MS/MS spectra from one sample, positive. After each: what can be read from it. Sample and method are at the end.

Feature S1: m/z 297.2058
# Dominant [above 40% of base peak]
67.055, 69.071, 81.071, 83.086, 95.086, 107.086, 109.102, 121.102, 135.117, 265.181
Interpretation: The ion is C17H29O4+. Eluted at 11.6 min.
Peak assignments: 67.055 C5H7+ | 69.071 C5H9+ | 81.071 C6H9+ | 83.086 C6H11+ | 95.086 C7H11+ | 107.086 C8H11+ loss of C9H18O4 | 109.102 C8H13+ loss of C9H16O4 | 135.117 C10H15+ loss of C7H14O4 | 265.181 C16H25O3+ loss of CH4O

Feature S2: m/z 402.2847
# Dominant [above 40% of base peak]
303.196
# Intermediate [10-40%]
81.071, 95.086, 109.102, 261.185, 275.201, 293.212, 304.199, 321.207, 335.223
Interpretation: Likely formula C21H36O6 ([M+NH4]+, ion C21H40NO6+). Eluted at 11.6 min.
Peak assignments: 81.071 C6H9+ | 95.086 C7H11+ | 109.102 C8H13+ | 275.201 C18H27O2+ loss of C3H13NO4 | 293.212 C18H29O3+ loss of C3H11NO3 | 303.196 C19H27O3+ loss of C2H13NO3 | 321.207 C19H29O4+ loss of C2H11NO2 | 335.223 C20H31O4+ loss of CH9NO2

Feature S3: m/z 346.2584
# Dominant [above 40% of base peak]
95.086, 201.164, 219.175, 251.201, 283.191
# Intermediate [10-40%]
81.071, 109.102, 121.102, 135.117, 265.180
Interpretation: Likely formula C18H32O5 ([M+NH4]+, ion C18H36NO5+). Eluted at 11.6 min.
Peak assignments: 81.071 C6H9+ | 95.086 C7H11+ | 109.102 C8H13+ | 135.117 C10H15+ | 201.164 C15H21+ loss of C3H15NO5 | 219.175 C15H23O+ loss of C3H13NO4 | 251.201 C16H27O2+ loss of C2H9NO3 | 265.180 C16H25O3+ loss of C2H11NO2 | 283.191 C16H27O4+ loss of C2H9NO

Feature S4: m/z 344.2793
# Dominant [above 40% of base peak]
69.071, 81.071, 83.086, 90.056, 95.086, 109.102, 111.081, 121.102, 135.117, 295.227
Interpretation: The ion is C19H38NO4+. Eluted at 11.6 min.
Peak assignments: 69.071 C5H9+ | 81.071 C6H9+ | 83.086 C6H11+ | 95.086 C7H11+ | 109.102 C8H13+ | 111.081 C7H11O+ | 135.117 C10H15+ | 295.227 C18H31O3+ loss of CH7NO

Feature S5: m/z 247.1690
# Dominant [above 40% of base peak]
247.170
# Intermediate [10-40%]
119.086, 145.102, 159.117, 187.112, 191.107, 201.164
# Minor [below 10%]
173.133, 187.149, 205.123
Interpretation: The ion is C16H23O2+. Eluted at 11.6 min.
Peak assignments: 119.086 C9H11+ loss of C7H12O2 | 159.117 C12H15+ loss of C4H8O2 | 173.133 C13H17+ loss of C3H6O2 | 187.112 C13H15O+ loss of C3H8O | 187.149 C14H19+ loss of C2H4O2 | 191.107 C12H15O2+ loss of C4H8 | 201.164 C15H21+ loss of CH2O2 | 205.123 C13H17O2+ loss of C3H6 | 247.170 C16H23O2+ (precursor)

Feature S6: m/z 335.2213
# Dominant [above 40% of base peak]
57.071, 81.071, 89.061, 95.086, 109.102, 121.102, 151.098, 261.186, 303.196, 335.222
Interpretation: The ion is C20H31O4+. Co-elutes with S2, which gives this ion as a fragment: possibly formed in the source. Eluted at 11.6 min.
Peak assignments: 57.071 C4H9+ | 81.071 C6H9+ | 95.086 C7H11+ | 109.102 C8H13+ | 151.098 C6H15O4+ loss of C14H16 | 261.186 C17H25O2+ loss of C3H6O2 | 303.196 C19H27O3+ loss of CH4O | 335.222 C20H31O4+ (precursor)

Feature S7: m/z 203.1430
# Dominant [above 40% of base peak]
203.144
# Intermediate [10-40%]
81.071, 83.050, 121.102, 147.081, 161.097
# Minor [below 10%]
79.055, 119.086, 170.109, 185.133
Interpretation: The ion is C14H19O+. Eluted at 11.7 min.
Peak assignments: 79.055 C6H7+ loss of C8H12O | 81.071 C6H9+ loss of C8H10O | 83.050 C5H7O+ loss of C9H12 | 119.086 C9H11+ loss of C5H8O | 147.081 C10H11O+ loss of C4H8 | 161.097 C11H13O+ loss of C3H6 | 170.109 C13H14+• | 185.133 C14H17+ loss of H2O | 203.144 C14H19O+ (precursor)

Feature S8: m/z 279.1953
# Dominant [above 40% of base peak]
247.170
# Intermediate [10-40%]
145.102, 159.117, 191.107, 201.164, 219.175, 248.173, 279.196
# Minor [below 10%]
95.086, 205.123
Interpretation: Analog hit: Methyl jasmonate | CCC=CCC1C(=O)CCC1CC(=O)OC | [M+H]+ | delta +54.0470 | +C4H6. So [M+H]+ of C17H26O3. The link is tentative. Eluted at 11.7 min.
Peak assignments: 95.086 C7H11+ loss of C10H16O3 | 159.117 C12H15+ loss of C5H12O3 | 191.107 C12H15O2+ loss of C5H12O | 201.164 C15H21+ loss of C2H6O3 | 205.123 C13H17O2+ loss of C4H10O | 219.175 C15H23O+ loss of C2H4O2 | 247.170 C16H23O2+ loss of CH4O | 279.196 C17H27O3+ (precursor)

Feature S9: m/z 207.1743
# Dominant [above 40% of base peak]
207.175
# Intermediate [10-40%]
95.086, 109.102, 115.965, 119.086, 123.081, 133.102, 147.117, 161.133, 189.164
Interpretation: Likely formula C14H22O ([M+H]+, ion C14H23O+). Eluted at 11.7 min.
Peak assignments: 95.086 C7H11+ loss of C7H12O | 109.102 C8H13+ loss of C6H10O | 119.086 C9H11+ loss of C5H12O | 147.117 C11H15+ loss of C3H8O | 161.133 C12H17+ loss of C2H6O | 189.164 C14H21+ loss of H2O | 207.175 C14H23O+ (precursor)

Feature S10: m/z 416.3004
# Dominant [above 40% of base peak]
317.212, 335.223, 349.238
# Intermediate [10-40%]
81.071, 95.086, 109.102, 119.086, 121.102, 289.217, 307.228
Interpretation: Likely formula C22H38O6 ([M+NH4]+, ion C22H42NO6+). Eluted at 11.7 min.
Peak assignments: 81.071 C6H9+ | 95.086 C7H11+ | 109.102 C8H13+ | 119.086 C9H11+ | 289.217 C19H29O2+ loss of C3H13NO4 | 307.228 C19H31O3+ loss of C3H11NO3 | 317.212 C20H29O3+ loss of C2H13NO3 | 335.223 C20H31O4+ loss of C2H11NO2 | 349.238 C21H33O4+ loss of CH9NO2

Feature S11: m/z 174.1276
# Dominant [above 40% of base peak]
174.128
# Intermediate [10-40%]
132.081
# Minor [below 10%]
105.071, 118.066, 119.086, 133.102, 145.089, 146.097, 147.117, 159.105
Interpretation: Likely formula C12H15N ([M+H]+, ion C12H16N+). Eluted at 11.7 min.
Ranked candidates for C12H15N [M+H]+: 45% 2,2,4-Trimethyl-1,2-dihydroquinoline, CC1=CC(C)(C)Nc2ccccc21 | 4% C=C(C)C1CC=C(C)C(=CC#N)C1 | 51% not listed
Peak assignments: 105.071 C8H9+ loss of C4H7N | 118.066 C8H8N+ loss of C4H8 | 119.086 C9H11+ loss of C3H5N | 132.081 C9H10N+ loss of C3H6 | 146.097 C10H12N+ loss of C2H4 | 147.117 C11H15+ loss of HCN | 159.105 C11H13N+• | 174.128 C12H16N+ (precursor)

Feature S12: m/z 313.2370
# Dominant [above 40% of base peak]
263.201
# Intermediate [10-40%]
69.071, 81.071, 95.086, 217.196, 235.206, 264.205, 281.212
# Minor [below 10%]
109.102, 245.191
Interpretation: Likely formula C18H32O4 ([M+H]+, ion C18H33O4+). Eluted at 11.7 min.
Peak assignments: 69.071 C5H9+ | 81.071 C6H9+ | 95.086 C7H11+ | 109.102 C8H13+ | 217.196 C16H25+ loss of C2H8O4 | 235.206 C16H27O+ loss of C2H6O3 | 245.191 C17H25O+ loss of CH8O3 | 263.201 C17H27O2+ loss of CH6O2 | 281.212 C17H29O3+ loss of CH4O

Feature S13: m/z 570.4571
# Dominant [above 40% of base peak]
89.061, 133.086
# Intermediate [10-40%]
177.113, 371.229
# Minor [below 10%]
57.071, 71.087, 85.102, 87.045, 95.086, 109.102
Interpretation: Likely formula C29H60O9 ([M+NH4]+, ion C29H64NO9+). Class: Organooxygen compounds. Eluted at 11.8 min.
Ranked candidates for C29H60O9 [M+NH4]+: 26% CCCCCCCCCCCC(C)OCCOCCOCCOCCOCCOCCOCCOCCO | 14% CCCCCCCCCCCCCOCCOCCOCCOCCOCCOCCOCCOCCO | 4% CCCCCCCCCCC(CC)OCCOCCOCCOCCOCCOCCOCCOCCO (in silico) | 3% CCCCCCC(CCCCCC)OCCOCCOCCOCCOCCOCCOCCOCCO (in silico) | 53% not listed
Peak assignments: 57.071 C4H9+ | 71.087 C5H11+ | 85.102 C6H13+ | 87.045 C4H7O2+ | 89.061 C4H9O2+ | 95.086 C7H11+ | 109.102 C8H13+ | 177.113 C8H17O4+ | 371.229 C16H35O9+ loss of C13H29N

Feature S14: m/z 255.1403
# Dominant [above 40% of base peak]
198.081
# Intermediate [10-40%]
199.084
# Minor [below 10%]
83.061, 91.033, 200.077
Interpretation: No annotation. Eluted at 11.8 min.

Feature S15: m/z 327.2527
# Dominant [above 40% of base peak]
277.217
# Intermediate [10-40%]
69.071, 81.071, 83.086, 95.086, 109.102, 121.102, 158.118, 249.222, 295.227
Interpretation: The ion is C19H35O4+. Eluted at 11.8 min.
Peak assignments: 69.071 C5H9+ | 81.071 C6H9+ | 83.086 C6H11+ | 95.086 C7H11+ | 109.102 C8H13+ | 249.222 C17H29O+ loss of C2H6O3 | 277.217 C18H29O2+ loss of CH6O2 | 295.227 C18H31O3+ loss of CH4O

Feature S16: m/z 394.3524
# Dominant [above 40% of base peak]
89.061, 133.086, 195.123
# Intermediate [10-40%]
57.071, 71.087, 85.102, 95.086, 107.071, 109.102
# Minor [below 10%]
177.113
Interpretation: Likely formula C21H44O5 ([M+NH4]+, ion C21H48NO5+). Class: Organooxygen compounds. Eluted at 11.8 min.
Ranked candidates for C21H44O5 [M+NH4]+: 30% 2-[2-[2-(2-tridecoxyethoxy)ethoxy]ethoxy]ethanol, CCCCCCCCCCCCCOCCOCCOCCOCCO | 5% 2-[2-[2-[2-(11-methyldodecoxy)ethoxy]ethoxy]ethoxy]ethanol, CC(C)CCCCCCCCCCOCCOCCOCCOCCO | 65% not listed
Peak assignments: 57.071 C4H9+ | 71.087 C5H11+ | 85.102 C6H13+ | 95.086 C7H11+ | 107.071 C4H11O3+ | 109.102 C8H13+ | 195.123 C8H19O5+ loss of C13H29N

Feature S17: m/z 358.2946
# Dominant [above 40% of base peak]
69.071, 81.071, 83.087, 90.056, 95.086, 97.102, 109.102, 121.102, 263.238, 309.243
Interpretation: The ion is C20H40NO4+. Eluted at 11.8 min.
Peak assignments: 69.071 C5H9+ | 81.071 C6H9+ | 83.087 C6H11+ | 95.086 C7H11+ | 97.102 C7H13+ | 109.102 C8H13+ | 263.238 C18H31O+ loss of C2H9NO3

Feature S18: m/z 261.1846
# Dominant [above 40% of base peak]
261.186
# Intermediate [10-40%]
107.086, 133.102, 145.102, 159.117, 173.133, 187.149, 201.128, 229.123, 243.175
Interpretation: The ion is C17H25O2+. Eluted at 11.8 min.
Peak assignments: 107.086 C8H11+ loss of C9H14O2 | 159.117 C12H15+ loss of C5H10O2 | 173.133 C13H17+ loss of C4H8O2 | 187.149 C14H19+ loss of C3H6O2 | 201.128 C14H17O+ loss of C3H8O | 243.175 C17H23O+ loss of H2O | 261.186 C17H25O2+ (precursor)

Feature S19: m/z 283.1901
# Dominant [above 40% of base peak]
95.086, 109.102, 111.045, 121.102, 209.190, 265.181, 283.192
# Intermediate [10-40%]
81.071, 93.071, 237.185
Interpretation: The ion is C16H27O4+. Eluted at 11.9 min.
Peak assignments: 81.071 C6H9+ | 93.071 C7H9+ loss of C9H18O4 | 95.086 C7H11+ loss of C9H16O4 | 109.102 C8H13+ loss of C8H14O4 | 111.045 C6H7O2+ loss of C10H20O2 | 209.190 C14H25O+ loss of C2H2O3 | 237.185 C15H25O2+ loss of CH2O2 | 265.181 C16H25O3+ loss of H2O | 283.192 C16H27O4+ (precursor)

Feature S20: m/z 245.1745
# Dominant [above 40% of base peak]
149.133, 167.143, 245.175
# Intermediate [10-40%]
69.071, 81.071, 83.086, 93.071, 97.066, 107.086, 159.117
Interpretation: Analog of Dodecanedioic acid (O=C(O)CCCCCCCCCCC(=O)O); mass difference +14.0157, +CH2. Formula C13H24O4, [M+H]+. Likely change: one more CH2 (methylated form or homolog). Eluted at 11.9 min.
Peak assignments: 69.071 C5H9+ loss of C8H16O4 | 81.071 C6H9+ loss of C7H16O4 | 83.086 C6H11+ loss of C7H14O4 | 93.071 C7H9+ loss of C6H16O4 | 97.066 C6H9O+ loss of C7H16O3 | 107.086 C8H11+ loss of C5H14O4 | 149.133 C11H17+ loss of C2H8O4 | 159.117 C12H15+ loss of CH10O4 | 167.143 C11H19O+ loss of C2H6O3 | 245.175 C13H25O4+ (precursor)

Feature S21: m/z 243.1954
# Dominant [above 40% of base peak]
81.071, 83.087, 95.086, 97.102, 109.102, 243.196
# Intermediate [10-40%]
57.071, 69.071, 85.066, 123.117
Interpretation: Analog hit: FA 18:2;O | [M+H]+ | delta -54.0470 | -C4H6. Ion C14H27O3+, neutral C14H26O3. The formula is firmer than the structure. Eluted at 12.0 min.
Peak assignments: 57.071 C4H9+ loss of C10H18O3 | 69.071 C5H9+ loss of C9H18O3 | 81.071 C6H9+ loss of C8H18O3 | 83.087 C6H11+ loss of C8H16O3 | 85.066 C5H9O+ loss of C9H18O2 | 95.086 C7H11+ loss of C7H16O3 | 97.102 C7H13+ loss of C7H14O3 | 109.102 C8H13+ loss of C6H14O3 | 123.117 C9H15+ loss of C5H12O3 | 243.196 C14H27O3+ (precursor)

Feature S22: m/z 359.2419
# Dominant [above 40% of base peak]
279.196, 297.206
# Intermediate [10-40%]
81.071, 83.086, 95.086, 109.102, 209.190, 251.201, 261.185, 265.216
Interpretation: Formula C19H34O6 ([M+H]+), rings plus double bonds: 3. No structure assigned. Eluted at 12.0 min.
Peak assignments: 81.071 C6H9+ | 83.086 C6H11+ | 95.086 C7H11+ | 109.102 C8H13+ | 209.190 C14H25O+ loss of C5H10O5 | 251.201 C16H27O2+ loss of C3H8O4 | 261.185 C17H25O2+ loss of C2H10O4 | 265.216 C17H29O2+ loss of C2H6O4 | 279.196 C17H27O3+ loss of C2H8O3 | 297.206 C17H29O4+ loss of C2H6O2

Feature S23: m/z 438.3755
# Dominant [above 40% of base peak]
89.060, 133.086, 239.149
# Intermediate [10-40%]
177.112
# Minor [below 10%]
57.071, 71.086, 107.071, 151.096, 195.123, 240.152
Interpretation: Not annotated. Eluted at 12.1 min.

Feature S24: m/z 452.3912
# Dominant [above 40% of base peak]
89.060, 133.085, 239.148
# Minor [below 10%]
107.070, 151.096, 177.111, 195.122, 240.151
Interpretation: Unassigned. Eluted at 12.3 min.

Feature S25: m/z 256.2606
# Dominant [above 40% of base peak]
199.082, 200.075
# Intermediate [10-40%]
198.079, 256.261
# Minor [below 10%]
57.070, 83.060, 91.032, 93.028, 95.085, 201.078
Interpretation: No annotation. Eluted at 12.4 min.

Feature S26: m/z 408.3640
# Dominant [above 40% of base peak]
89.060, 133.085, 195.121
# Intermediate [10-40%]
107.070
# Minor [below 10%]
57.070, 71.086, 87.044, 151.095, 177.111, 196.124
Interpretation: Unassigned. Eluted at 12.5 min.

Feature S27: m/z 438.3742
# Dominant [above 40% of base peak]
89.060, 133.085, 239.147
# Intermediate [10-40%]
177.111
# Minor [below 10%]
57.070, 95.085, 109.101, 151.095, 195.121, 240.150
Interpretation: Not annotated. Eluted at 12.5 min.

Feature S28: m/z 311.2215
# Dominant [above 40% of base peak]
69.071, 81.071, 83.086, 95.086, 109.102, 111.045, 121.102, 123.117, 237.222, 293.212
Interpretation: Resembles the [M+H-H2O]+ spectrum of FA 18:1;O2 (m/z 297.2424); the precursor differs by +O -H2. That gives C18H31O4+. Treat the relationship as a lead only. Eluted at 12.6 min.
Peak assignments: 69.071 C5H9+ | 81.071 C6H9+ | 83.086 C6H11+ | 95.086 C7H11+ | 109.102 C8H13+ | 111.045 C6H7O2+ | 123.117 C9H15+ loss of C9H16O4 | 293.212 C18H29O3+ loss of H2O

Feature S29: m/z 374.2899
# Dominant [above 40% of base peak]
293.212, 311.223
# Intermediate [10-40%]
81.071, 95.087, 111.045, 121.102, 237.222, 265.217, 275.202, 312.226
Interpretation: Likely formula C20H36O5 ([M+NH4]+, ion C20H40NO5+). Eluted at 12.6 min.
Peak assignments: 81.071 C6H9+ | 95.087 C7H11+ | 111.045 C6H7O2+ | 237.222 C16H29O+ loss of C4H11NO4 | 265.217 C17H29O2+ loss of C3H11NO3 | 275.202 C18H27O2+ loss of C2H13NO3 | 293.212 C18H29O3+ loss of C2H11NO2 | 311.223 C18H31O4+ loss of C2H9NO

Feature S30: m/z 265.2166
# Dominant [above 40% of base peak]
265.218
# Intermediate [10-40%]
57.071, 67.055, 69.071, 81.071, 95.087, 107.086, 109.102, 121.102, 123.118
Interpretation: The ion is C17H29O2+. Eluted at 12.7 min.
Peak assignments: 57.071 C4H9+ | 67.055 C5H7+ loss of C12H22O2 | 69.071 C5H9+ loss of C12H20O2 | 81.071 C6H9+ loss of C11H20O2 | 95.087 C7H11+ loss of C10H18O2 | 107.086 C8H11+ loss of C9H18O2 | 109.102 C8H13+ loss of C9H16O2 | 123.118 C9H15+ loss of C8H14O2 | 265.218 C17H29O2+ (precursor)

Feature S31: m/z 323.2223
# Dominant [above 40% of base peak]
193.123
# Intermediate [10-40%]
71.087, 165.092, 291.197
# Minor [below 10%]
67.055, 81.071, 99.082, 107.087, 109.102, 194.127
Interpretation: Likely formula C19H30O4 ([M+H]+, ion C19H31O4+). Eluted at 12.7 min.
Peak assignments: 67.055 C5H7+ | 71.087 C5H11+ | 81.071 C6H9+ | 99.082 C6H11O+ | 107.087 C8H11+ | 109.102 C8H13+ | 165.092 C10H13O2+ loss of C9H18O2 | 193.123 C12H17O2+ loss of C7H14O2 | 291.197 C18H27O3+ loss of CH4O

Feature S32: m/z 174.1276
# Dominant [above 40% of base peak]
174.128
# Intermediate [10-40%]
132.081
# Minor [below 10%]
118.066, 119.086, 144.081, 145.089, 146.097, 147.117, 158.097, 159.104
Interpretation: [M+H]+ of C12H15N. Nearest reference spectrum 2,2,4-Trimethyl-1,2-dihydroquinoline, CC1=CC(C)(C)Nc2ccccc21; the fit is partial, so an isomer is as likely. Compound class: Organoheterocyclic compounds > Quinolines and derivatives. Eluted at 12.7 min.
Peak assignments: 118.066 C8H8N+ loss of C4H8 | 132.081 C9H10N+ loss of C3H6 | 144.081 C10H10N+ loss of C2H6 | 158.097 C11H12N+ loss of CH4 | 159.104 C11H13N+• | 174.128 C12H16N+ (precursor)

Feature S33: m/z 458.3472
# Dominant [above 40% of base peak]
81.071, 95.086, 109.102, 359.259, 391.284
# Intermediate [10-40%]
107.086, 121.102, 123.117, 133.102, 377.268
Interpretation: Likely formula C25H44O6 ([M+NH4]+, ion C25H48NO6+). Eluted at 12.7 min.
Peak assignments: 81.071 C6H9+ | 95.086 C7H11+ | 107.086 C8H11+ | 109.102 C8H13+ | 123.117 C9H15+ | 359.259 C23H35O3+ loss of C2H13NO3

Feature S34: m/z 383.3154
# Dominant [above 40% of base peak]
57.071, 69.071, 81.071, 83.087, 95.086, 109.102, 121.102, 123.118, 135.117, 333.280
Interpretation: The ion is C23H43O4+. Eluted at 12.7 min.
Peak assignments: 57.071 C4H9+ | 69.071 C5H9+ | 81.071 C6H9+ | 83.087 C6H11+ | 95.086 C7H11+ | 109.102 C8H13+ | 123.118 C9H15+ | 135.117 C10H15+ | 333.280 C22H37O2+ loss of CH6O2

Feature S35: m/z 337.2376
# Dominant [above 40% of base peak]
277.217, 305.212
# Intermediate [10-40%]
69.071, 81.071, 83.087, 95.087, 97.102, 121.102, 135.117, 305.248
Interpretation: The ion is C20H33O4+. Eluted at 12.7 min.
Peak assignments: 69.071 C5H9+ | 81.071 C6H9+ | 83.087 C6H11+ | 95.087 C7H11+ | 97.102 C7H13+ | 135.117 C10H15+ | 277.217 C18H29O2+ loss of C2H4O2 | 305.212 C19H29O3+ loss of CH4O

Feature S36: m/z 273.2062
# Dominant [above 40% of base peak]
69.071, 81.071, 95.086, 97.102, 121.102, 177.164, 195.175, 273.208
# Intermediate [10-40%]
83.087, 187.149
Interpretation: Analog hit: 10-Methoxy-10-oxodecanoic acid | COC(=O)CCCCCCCCC(=O)O | [M+H]+ | delta +56.0626 | +C4H8. Formula C15H28O4, [M+H]+. The scaffold is a hypothesis. Eluted at 12.8 min.
Peak assignments: 69.071 C5H9+ | 81.071 C6H9+ loss of C9H20O4 | 83.087 C6H11+ loss of C9H18O4 | 95.086 C7H11+ loss of C8H18O4 | 97.102 C7H13+ loss of C8H16O4 | 177.164 C13H21+ loss of C2H8O4 | 187.149 C14H19+ loss of CH10O4 | 195.175 C13H23O+ loss of C2H6O3 | 273.208 C15H29O4+ (precursor)

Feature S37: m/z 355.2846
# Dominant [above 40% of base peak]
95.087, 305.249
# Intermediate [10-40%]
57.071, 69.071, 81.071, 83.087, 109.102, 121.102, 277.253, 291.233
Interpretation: The ion is C21H39O4+. Eluted at 12.9 min.
Peak assignments: 57.071 C4H9+ | 69.071 C5H9+ | 81.071 C6H9+ | 83.087 C6H11+ | 95.087 C7H11+ | 109.102 C8H13+ | 277.253 C19H33O+ loss of C2H6O3 | 291.233 C19H31O2+ loss of C2H8O2 | 305.249 C20H33O2+ loss of CH6O2

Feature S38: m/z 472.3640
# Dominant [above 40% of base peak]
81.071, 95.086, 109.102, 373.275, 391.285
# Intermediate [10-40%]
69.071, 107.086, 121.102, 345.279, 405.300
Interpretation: Likely formula C26H46O6 ([M+NH4]+, ion C26H50NO6+). Eluted at 12.9 min.
Peak assignments: 69.071 C5H9+ | 81.071 C6H9+ | 95.086 C7H11+ | 107.086 C8H11+ | 109.102 C8H13+ | 345.279 C23H37O2+ loss of C3H13NO4 | 373.275 C24H37O3+ loss of C2H13NO3 | 391.285 C24H39O4+ loss of C2H11NO2

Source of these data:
Listed for the study as a whole: Synechococcus, environmental samples
Instrument: Q Exactive
Method: Pos mode, MS2
Material: marine DOM
Title: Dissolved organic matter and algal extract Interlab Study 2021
